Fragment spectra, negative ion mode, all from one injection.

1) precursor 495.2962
495.2964	999	C27H43O8- precursor
477.2848	11	C27H41O7- (loss of H2O)
433.2953	11	C26H41O5- (loss of CH2O3)
340.2221	10
339.2180	81	C19H31O5-
323.2231	27	C19H31O4-
305.1753	29	C18H25O4-
296.2316	10
295.2281	79	C18H31O3-
279.1966	9	C17H27O3-
278.2212	7
277.2169	59	C18H29O2-
262.1881	13
261.1858	141	C17H25O2-
259.1701	37	C17H23O2-
229.1083	34	C11H17O5-
211.0987	14	C11H15O4-
171.0668	9	C8H11O4-
169.0871	10	C9H13O3-
157.0874	14	C8H13O3-
156.0749	6
155.0717	153	C8H11O3-
150.0688	8
143.0714	11	C7H11O3-
139.0767	6
127.0768	25	C7H11O2-
125.0611	15	C7H9O2-
123.0816	21	C8H11O-
85.0660	12	C5H9O-
85.0296	15	C4H5O2-
83.0504	21	C5H7O-
73.0295	10	C3H5O2-
71.0502	9	C4H7O-
71.0138	28	C3H3O2-
61.9883	40
59.0138	73	C2H3O2-
Result: Ion formula probably C27H43O8-. Collision energy 27.5.

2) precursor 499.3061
499.3062	999	C30H43O6- precursor
481.2965	9	C30H41O5- (loss of H2O)
451.2852	5	C29H39O4- (loss of CH4O2)
438.3096	10
437.3056	35	C29H41O3- (loss of CH2O3)
423.2912	8	C28H39O3- (loss of C2H4O3)
420.2982	12
419.2954	67	C29H39O2- (loss of CH4O4)
403.2637	23	C28H35O2- (loss of C2H8O4)
119.0866	5	C9H11-
Result: Composition C30H43O6-; not identified further. Class: Prenol lipids. Collision energy 27.5.

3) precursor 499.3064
499.3064	999	C30H43O6- precursor
481.3003	11
456.3233	6
455.3171	17	C29H43O4- (loss of CO2)
453.3021	8	C29H41O4- (loss of CH2O2)
451.2850	7	C29H39O4- (loss of CH4O2)
437.3060	21	C29H41O3- (loss of CH2O3)
425.3083	6
420.2993	10
419.2946	70	C29H39O2- (loss of CH4O4)
415.9452	5
407.2956	39	C28H39O2- (loss of C2H4O4)
403.2649	18	C28H35O2- (loss of C2H8O4)
389.2830	7
379.3006	7	C27H39O-
363.2688	7	C26H35O-
337.2389	5	C20H33O4-
245.7691	5
162.8391	8
162.1223	5
160.8421	5
61.9883	41
59.0137	27	C2H3O2-
Result: Composition C30H43O6-; not identified further. Collision energy 27.5.

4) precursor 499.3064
499.3062	999	C30H43O6- precursor
455.3165	42	C29H43O4- (loss of CO2)
437.3067	15	C29H41O3- (loss of CH2O3)
419.2955	14	C29H39O2- (loss of CH4O4)
379.2997	7
60.9931	7	CHO3-
Result: Composition C30H43O6-; not identified further. Class: Prenol lipids. Collision energy 27.5.

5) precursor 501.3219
501.3221	999	C30H45O6- precursor
484.3131	12
483.3121	61	C30H43O5- (loss of H2O)
457.3372	12
455.3154	13
441.3001	9	C28H41O4- (loss of C2H4O2)
439.3324	30
439.2772	11
437.3073	5	C29H41O3- (loss of CH2O2 + H2O)
422.3148	6
421.3113	39	C29H41O2- (loss of CH4O4)
419.2955	9	C29H39O2- (loss of CH6O4)
403.3006	8	C29H39O- (loss of CH6O5)
401.2877	9
393.3184	9
379.3001	5	C27H39O-
377.2849	5	C27H37O-
71.0503	10	C4H7O-
61.9882	7
59.0137	7	C2H3O2-
57.0344	5	C3H5O-
Result: Composition C30H45O6-; not identified further. Class: Prenol lipids. Collision energy 27.5.

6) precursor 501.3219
501.3221	999	C30H45O6- precursor
483.3120	7
455.3178	18	C29H43O4- (loss of CH2O2)
409.3125	24	C28H41O2- (loss of C2H4O4)
407.2954	5
392.3038	60
391.3006	400	C28H39O-
376.2717	6
375.2697	37	C27H35O-
373.2905	25	C28H37-
313.2543	5
189.1287	14
173.0970	6
83.0502	5
71.0502	66	C4H7O-
59.0136	7
57.0345	15
Result: Composition C30H45O6-; not identified further. Collision energy 27.5.

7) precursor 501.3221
501.3221	999	C30H45O6- precursor
483.3117	8	C30H43O5- (loss of H2O)
471.3112	8	C29H43O5- (loss of CH2O)
455.3159	32	C29H43O4- (loss of CH2O2)
453.3017	7	C29H41O4- (loss of CH4O2)
439.3225	8	C29H43O3- (loss of CH2O3)
437.3057	9	C29H41O3- (loss of CH2O2 + H2O)
422.3138	13
421.3111	84	C29H41O2- (loss of CH4O4)
419.2970	13	C29H39O2- (loss of CH6O4)
417.2810	11	C29H37O2- (loss of CH8O4)
409.3110	13	C28H41O2- (loss of C2H4O4)
407.2957	6	C28H39O2- (loss of C2H6O4)
403.3018	16	C29H39O- (loss of CH6O5)
401.2851	23	C29H37O-
394.3218	5
393.3167	19	C28H41O-
391.3011	8	C28H39O-
389.2494	7	C27H33O2-
387.2686	8	C28H35O-
385.2914	5	C29H37-
379.3007	8	C27H39O-
377.2851	8	C27H37O-
363.2688	9	C26H35O-
111.0453	6	C6H7O2-
83.0504	6	C5H7O-
73.0295	15	C3H5O2-
57.0345	7	C3H5O-
Result: Composition C30H45O6-; not identified further. Class: Prenol lipids. Collision energy 27.5.

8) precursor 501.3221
501.3221	999	C30H45O6- precursor
483.3099	15
457.3344	6	C29H45O4- (loss of CO2)
455.3183	6	C29H43O4- (loss of CH2O2)
440.3260	12
439.3212	67	C29H43O3- (loss of CH2O3)
437.3032	5
303.1968	12	C19H27O3-
277.2171	140	C18H29O2-
78.9592	8
60.9930	5
Result: Composition C30H45O6-; not identified further. Collision energy 27.5.

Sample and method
Study organism: Quercus aliena var. acutiserrata
Acquired on: Q Exactive
Project: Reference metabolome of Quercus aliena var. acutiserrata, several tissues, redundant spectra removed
